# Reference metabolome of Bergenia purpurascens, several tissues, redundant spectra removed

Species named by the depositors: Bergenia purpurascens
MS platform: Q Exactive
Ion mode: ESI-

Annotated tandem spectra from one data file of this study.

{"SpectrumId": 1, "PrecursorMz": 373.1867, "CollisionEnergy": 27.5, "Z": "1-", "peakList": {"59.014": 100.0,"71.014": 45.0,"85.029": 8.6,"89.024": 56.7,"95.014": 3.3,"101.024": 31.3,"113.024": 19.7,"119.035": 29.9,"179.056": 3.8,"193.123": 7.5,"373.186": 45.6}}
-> Putatively 2-[2-[(Z)-pent-2-enyl]-3-[3,4,5-trihydroxy-6-(hydroxymethyl)oxan-2-yl]oxycyclopentyl]acetic acid (C18H30O8, [M-H]-): C1(O)C(CO)OC(OC2CCC(CC(=O)O)C2CC=CCC)C(O)C1O Stereochemistry is not determined. Belongs to Lipids and lipid-like molecules > Fatty Acyls.
Peak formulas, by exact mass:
- 59.014: C2H3O2-
- 71.014: C3H3O2-
- 85.029: C4H5O2-
- 89.024: C3H5O3-
- 95.014: C5H3O2-
- 101.024: C4H5O3-
- 113.024: C5H5O3-
- 119.035: C4H7O4-
- 193.123: C12H17O2-
- 373.186: C18H29O8- precursor

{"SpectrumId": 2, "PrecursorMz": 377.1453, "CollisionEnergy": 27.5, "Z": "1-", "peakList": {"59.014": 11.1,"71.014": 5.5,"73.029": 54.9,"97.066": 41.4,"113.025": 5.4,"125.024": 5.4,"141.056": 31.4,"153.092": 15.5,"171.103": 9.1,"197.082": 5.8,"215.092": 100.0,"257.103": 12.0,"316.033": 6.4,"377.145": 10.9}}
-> The ion is C16H25O10-.
Peak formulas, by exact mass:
- 59.014: C2H3O2-
- 71.014: C3H3O2-
- 73.029: C3H5O2-
- 97.066: C6H9O-
- 113.025: C5H5O3-
- 125.024: C6H5O3-
- 141.056: C7H9O3-
- 153.092: C9H13O2-
- 171.103: C9H15O3-
- 197.082: C10H13O4-
- 215.092: C10H15O5-
- 257.103: C12H17O6-
- 377.145: C16H25O10- precursor

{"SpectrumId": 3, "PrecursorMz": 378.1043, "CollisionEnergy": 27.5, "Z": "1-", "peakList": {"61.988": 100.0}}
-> The ion is best explained as C14H20NO11-.
